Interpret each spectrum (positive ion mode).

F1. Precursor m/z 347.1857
105.070 (17, C8H9+), 107.086 (20, C8H11+), 119.086 (18, C9H11+), 157.101 (19, C12H13+), 159.117 (17, C12H15+), 171.117 (18, C13H15+), 213.128 (17, C15H17O+), 241.122 (17, C16H17O2+), 255.139 (18, C17H19O2+), 269.154 (18, C18H21O2+), 283.170 (34, C19H23O2+), 287.165 (23, C18H23O3+), 301.144 (25, C18H21O4+), 301.180 (37, C19H25O3+), 311.165 (28, C20H23O3+), 329.139 (28), 329.175 (56, C20H25O4+), 347.185 (100, precursor)
ID: Ion formula C20H27O5+; adduct and structure open. RT = 7.0 min

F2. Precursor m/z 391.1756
95.086 (4, C7H11+), 107.086 (5, C8H11+), 119.086 (5, C9H11+), 133.101 (4), 149.024 (100, C8H5O3+), 157.101 (5, C12H13+), 167.034 (9, C8H7O4+), 225.128 (4, C16H17O+), 285.149 (4, C18H21O3+), 299.165 (5, C19H23O3+), 327.159 (8, C20H23O4+), 327.196 (5), 345.170 (5, C20H25O5+), 355.155 (5, C21H23O5+), 355.189 (5), 373.164 (9, C21H25O6+), 373.203 (7), 391.173 (22, precursor)
ID: Ion C21H27O7+, likely [M+H]+ of C21H26O7; structure open. RT = 7.2 min

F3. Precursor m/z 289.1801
109.065 (5, C7H9O+), 119.085 (6, C9H11+), 135.081 (10, C9H11O+), 145.101 (9), 147.081 (6, C10H11O+), 159.117 (7, C12H15+), 171.117 (6, C13H15+), 185.133 (6, C14H17+), 187.112 (11, C13H15O+), 201.128 (6, C14H17O+), 205.123 (100, C13H17O2+), 219.138 (9, C14H19O2+), 229.159 (6, C16H21O+), 231.138 (6, C15H19O2+), 243.138 (6, C16H19O2+), 271.108 (57), 271.169 (13, C18H23O2+), 289.180 (21, precursor)
ID: Ion formula C18H25O3+; adduct and structure open. RT = 7.0 min

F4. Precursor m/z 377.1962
95.086 (18, C7H11+), 107.086 (18, C8H11+), 119.086 (18, C9H11+), 135.081 (18, C9H11O+), 157.102 (21, C12H13+), 171.117 (19, C13H15+), 197.133 (19, C15H17+), 271.169 (19, C18H23O2+), 285.149 (22, C18H21O3+), 295.170 (19, C20H23O2+), 313.144 (20, C19H21O4+), 313.181 (28, C20H25O3+), 331.154 (20, C19H23O5+), 331.191 (23, C20H27O4+), 341.176 (27, C21H25O4+), 359.149 (26), 359.186 (41, C21H27O5+), 377.196 (100, precursor)
ID: Ion C21H29O6+, likely [M+H]+ of C21H28O6; structure open. RT = 7.1 min

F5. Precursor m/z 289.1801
107.086 (16, C8H11+), 109.065 (13, C7H9O+), 145.101 (20), 157.102 (15, C12H13+), 159.117 (16, C12H15+), 171.117 (19, C13H15+), 173.096 (18, C12H13O+), 185.133 (24, C14H17+), 187.112 (24, C13H15O+), 213.128 (50, C15H17O+), 229.123 (15, C15H17O2+), 229.160 (19), 231.138 (19, C15H19O2+), 243.137 (15), 243.174 (20, C17H23O+), 271.136 (15), 271.170 (72, C18H23O2+), 289.181 (100, precursor)
ID: Ion formula C18H25O3+; adduct and structure open. RT = 7.2 min

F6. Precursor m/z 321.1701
119.086 (25, C9H11+), 133.101 (22), 145.101 (23), 157.102 (23, C12H13+), 159.117 (30, C12H15+), 171.117 (25, C13H15+), 173.096 (21, C12H13O+), 173.133 (23, C13H17+), 205.123 (23, C13H17O2+), 215.143 (28, C15H19O+), 229.160 (28, C16H21O+), 243.138 (37, C16H19O2+), 257.154 (53, C17H21O2+), 261.149 (28, C16H21O3+), 275.165 (46, C17H23O3+), 285.149 (42, C18H21O3+), 303.160 (90, C18H23O4+), 321.170 (100, precursor)
ID: Ion C18H25O5+, likely [M+H]+ of C18H24O5; structure open. RT = 7.1 min

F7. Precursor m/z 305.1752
119.086 (12, C9H11+), 145.101 (24), 157.102 (16, C12H13+), 159.117 (17, C12H15+), 161.097 (13, C11H13O+), 171.117 (14, C13H15+), 185.133 (13, C14H17+), 191.107 (23, C12H15O2+), 203.107 (12, C13H15O2+), 229.122 (14, C15H17O2+), 241.159 (15, C17H21O+), 245.154 (19, C16H21O2+), 259.170 (21, C17H23O2+), 269.154 (16, C18H21O2+), 287.129 (13), 287.165 (45, C18H23O3+), 296.194 (26), 305.175 (100, precursor)
ID: Ion formula C18H25O4+; adduct and structure open. RT = 7.2 min.
Possible structures for C18H24O4 [M+H]+ (probability): CC1CCC2C3=C1C(=O)OC3(O)C1(C)CC(=O)CC1CC2C 8%; CC1=CC(=O)C(C)(CCC(=O)O)C2C3CC4CC12CC4(C)O3 5%; something else 87%

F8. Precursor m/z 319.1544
79.055 (47, C6H7+), 81.034 (75, C5H5O+), 91.054 (52, C7H7+), 93.070 (45, C7H9+), 119.086 (64, C9H11+), 121.065 (56, C8H9O+), 131.086 (49, C10H11+), 143.086 (62, C11H11+), 147.081 (60, C10H11O+), 157.101 (55, C12H13+), 185.133 (63, C14H17+), 199.148 (45, C15H19+), 209.133 (60, C16H17+), 227.143 (100, C16H19O+), 273.149 (48, C17H21O3+), 301.144 (54, C18H21O4+), 301.180 (51), 319.154 (94, precursor)
ID: Level 4: C18H23O5+. RT = 7.1 min

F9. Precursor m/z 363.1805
95.086 (23, C7H11+), 107.086 (20, C8H11+), 157.101 (21, C12H13+), 161.097 (20, C11H13O+), 171.117 (22, C13H15+), 239.144 (21, C17H19O+), 243.139 (20, C16H19O2+), 253.159 (21, C18H21O+), 257.155 (24, C17H21O2+), 271.170 (34, C18H23O2+), 281.154 (28, C19H21O2+), 285.149 (27, C18H21O3+), 299.165 (57, C19H23O3+), 303.160 (21, C18H23O4+), 317.175 (44, C19H25O4+), 327.159 (36, C20H23O4+), 345.170 (62, C20H25O5+), 363.180 (100, precursor)
ID: Ion C20H27O6+, likely [M+H]+ of C20H26O6; structure open. RT = 7.1 min

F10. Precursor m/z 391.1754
95.086 (45, C7H11+), 105.070 (46, C8H9+), 107.086 (57, C8H11+), 119.086 (49, C9H11+), 133.101 (47), 157.101 (47, C12H13+), 159.117 (41, C12H15+), 161.096 (43, C11H13O+), 171.117 (44, C13H15+), 269.154 (47, C18H21O2+), 283.170 (51, C19H23O2+), 287.164 (41, C18H23O3+), 311.165 (59, C20H23O3+), 315.160 (51, C19H23O4+), 329.175 (100, C20H25O4+), 347.187 (53, C20H27O5+), 357.171 (69), 375.181 (90)
ID: Ion formula C21H27O7+; adduct and structure open. RT = 7.0 min

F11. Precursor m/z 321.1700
107.086 (28, C8H11+), 119.085 (25, C9H11+), 121.101 (23, C9H13+), 133.101 (22), 145.101 (25), 157.101 (25, C12H13+), 159.117 (24, C12H15+), 171.117 (22, C13H15+), 173.133 (23, C13H17+), 175.112 (21, C12H15O+), 215.144 (33, C15H19O+), 243.138 (28, C16H19O2+), 257.154 (48, C17H21O2+), 261.149 (30, C16H21O3+), 275.165 (42, C17H23O3+), 285.149 (38, C18H21O3+), 303.160 (70, C18H23O4+), 321.170 (100, precursor)
ID: Ion C18H25O5+, likely [M+H]+ of C18H24O5; structure open. RT = 7.2 min

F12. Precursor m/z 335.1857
107.086 (30, C8H11+), 119.086 (28, C9H11+), 133.101 (25), 157.102 (33, C12H13+), 159.117 (32, C12H15+), 171.117 (34, C13H15+), 187.112 (30, C13H15O+), 201.092 (26, C13H13O2+), 229.123 (25, C15H17O2+), 243.139 (35, C16H19O2+), 271.134 (39, C17H19O3+), 271.170 (60, C18H23O2+), 289.144 (42, C17H21O4+), 289.180 (55, C18H25O3+), 299.165 (50, C19H23O3+), 317.139 (48), 317.176 (74, C19H25O4+), 335.186 (100, precursor)
ID: Ion formula C19H27O5+; adduct and structure open. RT = 6.9 min

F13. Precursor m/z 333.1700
107.086 (27, C8H11+), 119.086 (25, C9H11+), 145.101 (25), 157.101 (27, C12H13+), 159.117 (24, C12H15+), 161.096 (23, C11H13O+), 171.117 (27, C13H15+), 185.133 (23, C14H17+), 213.128 (24, C15H17O+), 227.143 (27, C16H19O+), 241.159 (23, C17H21O+), 269.154 (41, C18H21O2+), 287.165 (55, C18H23O3+), 297.149 (26, C19H21O3+), 315.123 (22), 315.160 (67, C19H23O4+), 315.196 (26), 333.170 (100, precursor)
ID: Ion formula C19H25O5+; adduct and structure open. RT = 6.9 min

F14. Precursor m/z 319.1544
107.086 (22, C8H11+), 119.086 (23, C9H11+), 145.101 (30), 157.101 (25, C12H13+), 159.117 (24, C12H15+), 171.117 (21, C13H15+), 185.133 (24, C14H17+), 209.133 (22, C16H17+), 213.128 (24, C15H17O+), 227.143 (26, C16H19O+), 255.139 (40, C17H19O2+), 255.175 (24), 273.149 (39, C17H21O3+), 273.185 (27), 283.170 (25), 301.144 (57, C18H21O4+), 301.181 (47), 319.154 (100, precursor)
ID: Ion formula C18H23O5+; adduct and structure open. RT = 7.0 min

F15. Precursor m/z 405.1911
81.070 (19, C6H9+), 93.070 (18, C7H9+), 95.086 (18, C7H11+), 107.086 (26, C8H11+), 109.065 (18, C7H9O+), 119.086 (20, C9H11+), 121.101 (18, C9H13+), 133.102 (18), 145.101 (18), 313.181 (17, C20H25O3+), 323.165 (17, C21H23O3+), 327.160 (19, C20H23O4+), 341.175 (33, C21H25O4+), 359.185 (20, C21H27O5+), 369.167 (25), 369.210 (21), 387.180 (37, C22H27O6+), 405.190 (100, precursor)
ID: Ion C22H29O7+, likely [M+H]+ of C22H28O7; structure open. RT = 7.1 min

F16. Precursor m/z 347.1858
107.086 (18, C8H11+), 119.086 (17, C9H11+), 157.101 (20, C12H13+), 171.117 (19, C13H15+), 209.133 (17, C16H17+), 241.097 (17), 255.139 (17, C17H19O2+), 255.174 (21, C18H23O+), 269.154 (21, C18H21O2+), 283.108 (25), 283.170 (52, C19H23O2+), 287.165 (21, C18H23O3+), 301.144 (20, C18H21O4+), 301.180 (43, C19H25O3+), 311.165 (28, C20H23O3+), 329.139 (26), 329.176 (55, C20H25O4+), 347.186 (100, precursor)
ID: Ion formula C20H27O5+; adduct and structure open. RT = 6.9 min

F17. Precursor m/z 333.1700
107.086 (23, C8H11+), 119.086 (26, C9H11+), 157.101 (24, C12H13+), 159.117 (26, C12H15+), 171.117 (25, C13H15+), 185.133 (23, C14H17+), 213.127 (23, C15H17O+), 217.086 (25, C13H13O3+), 227.144 (29, C16H19O+), 241.159 (29, C17H21O+), 255.138 (25, C17H19O2+), 269.154 (42, C18H21O2+), 273.149 (27, C17H21O3+), 287.165 (43, C18H23O3+), 297.149 (23, C19H21O3+), 315.160 (59, C19H23O4+), 315.196 (26), 333.169 (100, precursor)
ID: Ion formula C19H25O5+; adduct and structure open. RT = 7.2 min

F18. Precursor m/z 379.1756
107.086 (31, C8H11+), 109.065 (30, C7H9O+), 119.086 (32, C9H11+), 135.081 (32, C9H11O+), 143.086 (30, C11H11+), 255.138 (38, C17H19O2+), 269.154 (35, C18H21O2+), 273.149 (32, C17H21O3+), 287.164 (32, C18H23O3+), 297.149 (43, C19H21O3+), 301.144 (31, C18H21O4+), 315.159 (67, C19H23O4+), 333.170 (45, C19H25O5+), 343.154 (50, C20H23O5+), 343.191 (32), 361.165 (81, C20H25O6+), 361.203 (35), 379.174 (100, precursor)
ID: Ion C20H27O7+, likely [M+H]+ of C20H26O7; structure open. RT = 7.0 min

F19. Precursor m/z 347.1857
105.070 (13, C8H9+), 107.086 (15, C8H11+), 133.101 (14), 145.102 (13), 157.101 (16, C12H13+), 171.117 (13, C13H15+), 199.112 (13, C14H15O+), 255.138 (13, C17H19O2+), 269.155 (18, C18H21O2+), 283.134 (14), 283.170 (28, C19H23O2+), 287.164 (32, C18H23O3+), 301.145 (17, C18H21O4+), 301.180 (34, C19H25O3+), 311.165 (18, C20H23O3+), 329.139 (15), 329.175 (57, C20H25O4+), 347.185 (100, precursor)
ID: Ion formula C20H27O5+; adduct and structure open. RT = 7.1 min

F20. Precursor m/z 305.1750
107.086 (22, C8H11+), 109.065 (23, C7H9O+), 119.086 (21, C9H11+), 133.101 (21), 157.101 (25, C12H13+), 159.117 (28, C12H15+), 161.096 (21, C11H13O+), 171.117 (27, C13H15+), 185.133 (26, C14H17+), 227.144 (24, C16H19O+), 241.159 (23, C17H21O+), 245.154 (37, C16H21O2+), 259.133 (21, C16H19O3+), 259.170 (36, C17H23O2+), 269.154 (26, C18H21O2+), 287.129 (25), 287.165 (66, C18H23O3+), 305.175 (100, precursor)
ID: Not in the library, but it fragments like parthenolide (C=C1C(=O)OC2C1CCC(C)=CCCC1(C)OC21) offset by +56.0262 = +C3H4O. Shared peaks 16, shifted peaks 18. Ion C18H25O4+, neutral C18H24O4. The link is tentative. RT = 6.9 min

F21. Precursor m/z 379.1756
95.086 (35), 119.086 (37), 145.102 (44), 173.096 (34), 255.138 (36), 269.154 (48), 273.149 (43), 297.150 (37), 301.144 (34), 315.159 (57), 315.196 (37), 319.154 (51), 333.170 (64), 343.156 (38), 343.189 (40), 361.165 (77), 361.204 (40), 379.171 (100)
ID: Unassigned. RT = 7.2 min

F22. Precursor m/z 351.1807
95.086 (41, C7H11+), 107.086 (54, C8H11+), 123.081 (47, C8H11O+), 145.102 (37), 157.102 (40, C12H13+), 159.117 (44, C12H15+), 161.097 (39, C11H13O+), 171.117 (41, C13H15+), 241.159 (38, C17H21O+), 245.154 (39, C16H21O2+), 259.171 (44), 269.154 (40, C18H21O2+), 273.149 (40, C17H21O3+), 287.165 (84, C18H23O3+), 305.175 (46, C18H25O4+), 315.160 (72, C19H23O4+), 333.170 (100, C19H25O5+), 351.180 (81, precursor)
ID: Ion C19H27O6+, likely [M+H]+ of C19H26O6; structure open. RT = 7.0 min

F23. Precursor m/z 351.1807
95.049 (20, C6H7O+), 101.060 (100, C5H9O2+), 119.086 (23, C9H11+), 133.101 (14), 147.081 (15, C10H11O+), 155.071 (15, C8H11O3+), 159.117 (14, C12H15+), 165.091 (35, C10H13O2+), 171.117 (15, C13H15+), 245.154 (15, C16H21O2+), 259.170 (15, C17H23O2+), 269.154 (16, C18H21O2+), 273.149 (14, C17H21O3+), 287.165 (30, C18H23O3+), 305.176 (19, C18H25O4+), 315.160 (22, C19H23O4+), 333.170 (34, C19H25O5+), 351.180 (32, precursor)
ID: Ion C19H27O6+, likely [M+H]+ of C19H26O6; structure open. RT = 7.1 min

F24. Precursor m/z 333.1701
107.086 (23, C8H11+), 119.086 (21, C9H11+), 145.101 (22), 157.101 (23, C12H13+), 159.117 (23, C12H15+), 169.101 (20, C13H13+), 171.117 (39, C13H15+), 185.133 (22, C14H17+), 217.087 (21, C13H13O3+), 227.143 (27, C16H19O+), 245.154 (21, C16H21O2+), 255.139 (24, C17H19O2+), 269.154 (50, C18H21O2+), 287.165 (52, C18H23O3+), 297.149 (31, C19H21O3+), 315.160 (64, C19H23O4+), 315.197 (25), 333.170 (100, precursor)
ID: Ion formula C19H25O5+; adduct and structure open. RT = 7.0 min

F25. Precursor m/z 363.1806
107.086 (22, C8H11+), 109.065 (20, C7H9O+), 119.086 (28, C9H11+), 121.101 (20, C9H13+), 135.081 (22, C9H11O+), 145.101 (23), 171.117 (26, C13H15+), 211.148 (22, C16H19+), 257.154 (24, C17H21O2+), 271.170 (32, C18H23O2+), 281.154 (30, C19H21O2+), 285.149 (25, C18H21O3+), 299.165 (58, C19H23O3+), 303.160 (23, C18H23O4+), 317.175 (54, C19H25O4+), 327.159 (47, C20H23O4+), 345.170 (68, C20H25O5+), 363.181 (100, precursor)
ID: Ion C20H27O6+, likely [M+H]+ of C20H26O6; structure open. RT = 7.2 min

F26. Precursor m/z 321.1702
107.086 (27, C8H11+), 119.086 (25, C9H11+), 159.117 (27, C12H15+), 161.096 (24, C11H13O+), 171.117 (25, C13H15+), 173.096 (23, C12H13O+), 173.133 (29, C13H17+), 175.112 (24, C12H15O+), 201.127 (24, C14H17O+), 215.143 (25, C15H19O+), 229.159 (25, C16H21O+), 243.139 (35, C16H19O2+), 257.154 (60, C17H21O2+), 261.149 (38, C16H21O3+), 275.165 (47, C17H23O3+), 285.149 (48, C18H21O3+), 303.159 (89, C18H23O4+), 321.170 (100, precursor)
ID: Ion C18H25O5+, likely [M+H]+ of C18H24O5; structure open. RT = 7.0 min

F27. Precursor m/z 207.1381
93.070 (6, C7H9+), 105.070 (11, C8H9+), 107.086 (10, C8H11+), 119.086 (18, C9H11+), 121.101 (16, C9H13+), 123.081 (7, C8H11O+), 131.086 (9, C10H11+), 133.101 (10), 137.060 (6, C8H9O2+), 147.081 (11, C10H11O+), 147.117 (17, C11H15+), 149.096 (100, C10H13O+), 161.096 (9, C11H13O+), 161.133 (15, C12H17+), 165.128 (9, C11H17O+), 171.117 (12, C13H15+), 189.128 (34, C13H17O+), 207.138 (39, precursor)
ID: Ion C13H19O2+, likely [M+H]+ of C13H18O2; structure open. RT = 7.0 min.
Possible structures for C13H18O2 [M+H]+ (probability): 4-Oxo-b-ionone, CC(=O)C=CC1=C(C)C(=O)CCC1(C)C 7%; CC1=CCC2(O1)C(C)=CC(=O)CC2(C)C 6%; 3,5,5-trimethyl-4-[(E)-3-oxobut-1-enyl]cyclohex-3-en-1-one, CC(=O)C=CC1=C(C)CC(=O)CC1(C)C 5%; something else 82%

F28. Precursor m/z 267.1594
79.054 (29, C6H7+), 81.070 (47, C6H9+), 91.054 (59, C7H7+), 93.070 (31, C7H9+), 95.049 (56, C6H7O+), 95.086 (25, C7H11+), 105.070 (40, C8H9+), 119.086 (46, C9H11+), 121.101 (28, C9H13+), 123.081 (23, C8H11O+), 129.070 (28, C10H9+), 131.086 (33, C10H11+), 133.101 (54), 147.117 (71, C11H15+), 157.101 (54, C12H13+), 175.112 (62, C12H15O+), 249.149 (35, C15H21O3+), 267.159 (100, precursor)
ID: Ion formula C15H23O4+; adduct and structure open. RT = 7.1 min

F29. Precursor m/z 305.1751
109.065 (23, C7H9O+), 119.086 (25, C9H11+), 145.101 (26), 157.101 (34, C12H13+), 159.117 (32, C12H15+), 171.117 (29, C13H15+), 175.112 (23, C12H15O+), 185.132 (25, C14H17+), 187.112 (23, C13H15O+), 227.143 (23, C16H19O+), 241.159 (29, C17H21O+), 245.154 (43, C16H21O2+), 259.133 (25, C16H19O3+), 259.170 (36, C17H23O2+), 269.154 (28, C18H21O2+), 287.129 (26), 287.165 (65, C18H23O3+), 305.175 (100, precursor)
ID: Ion formula C18H25O4+; adduct and structure open. RT = 7.1 min

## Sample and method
Source given for the study: environmental samples
MS platform: Q Exactive
Preparation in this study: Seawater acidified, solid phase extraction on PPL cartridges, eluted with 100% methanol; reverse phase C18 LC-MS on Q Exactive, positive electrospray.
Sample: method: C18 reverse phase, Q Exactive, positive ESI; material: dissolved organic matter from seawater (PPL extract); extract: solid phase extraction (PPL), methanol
Data set: Lab ETNP 2017 and 2018
